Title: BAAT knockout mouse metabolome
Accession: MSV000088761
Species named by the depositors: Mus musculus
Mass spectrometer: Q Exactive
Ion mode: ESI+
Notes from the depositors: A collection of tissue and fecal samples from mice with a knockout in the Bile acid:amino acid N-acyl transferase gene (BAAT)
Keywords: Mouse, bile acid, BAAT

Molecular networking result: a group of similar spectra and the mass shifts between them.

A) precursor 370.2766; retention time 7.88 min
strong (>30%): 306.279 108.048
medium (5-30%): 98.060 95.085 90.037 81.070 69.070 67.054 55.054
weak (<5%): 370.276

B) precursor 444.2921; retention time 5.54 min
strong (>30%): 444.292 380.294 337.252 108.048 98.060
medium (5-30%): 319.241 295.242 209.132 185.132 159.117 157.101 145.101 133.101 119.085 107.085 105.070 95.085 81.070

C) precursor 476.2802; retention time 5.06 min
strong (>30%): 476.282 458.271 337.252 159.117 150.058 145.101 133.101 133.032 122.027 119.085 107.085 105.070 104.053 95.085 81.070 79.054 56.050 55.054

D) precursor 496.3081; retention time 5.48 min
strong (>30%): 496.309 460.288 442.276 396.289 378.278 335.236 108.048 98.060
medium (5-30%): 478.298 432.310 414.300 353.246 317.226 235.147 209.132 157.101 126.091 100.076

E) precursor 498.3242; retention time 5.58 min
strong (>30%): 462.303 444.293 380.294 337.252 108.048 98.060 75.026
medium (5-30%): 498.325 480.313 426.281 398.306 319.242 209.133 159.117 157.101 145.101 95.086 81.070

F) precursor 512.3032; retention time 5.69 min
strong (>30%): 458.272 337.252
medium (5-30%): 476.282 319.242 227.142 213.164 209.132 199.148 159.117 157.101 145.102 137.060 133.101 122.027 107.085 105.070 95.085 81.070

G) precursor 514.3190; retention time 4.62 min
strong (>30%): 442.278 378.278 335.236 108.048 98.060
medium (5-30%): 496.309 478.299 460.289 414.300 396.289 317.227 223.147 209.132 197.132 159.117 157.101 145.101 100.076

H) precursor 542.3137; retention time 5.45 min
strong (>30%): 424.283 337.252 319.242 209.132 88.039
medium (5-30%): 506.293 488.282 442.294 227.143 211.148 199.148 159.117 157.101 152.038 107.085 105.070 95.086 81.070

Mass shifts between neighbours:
F = C +H4O2 (36.023)
H = F +CH2O (30.010)
H = E +CO2 (43.990)
E = B +H6O3 (54.032)
G = E +O (15.995)
B = A +C6H2 (74.016)
G = D +H2O (18.011)

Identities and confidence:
F: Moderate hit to Cys-CA, C(S)C(NC(=O)CCC(C)C1CCC2C3C(O)CC4CC(O)CCC4(C)C3CC(O)C12C)C(=O)O; C27H45NO6S as [M+H]+. The formula is firmer than the structure.
C: Composition C27H42NO4S+; not identified further. May be an in-source fragment.
H: Ion C28H48NO7S+, likely [M+H]+ of C28H47NO7S; structure open. Class: Steroids and steroid derivatives.
E: Composition C27H48NO5S+; not identified further. Class: Steroids and steroid derivatives.
B: Level 4: C27H42NO2S+.
G: Ion C27H48NO6S+, likely [M+H]+ of C27H47NO6S; structure open. Class: Steroids and steroid derivatives.
A: Ion formula probably C21H40NO2S+.
D: Composition C27H46NO5S+; not identified further.
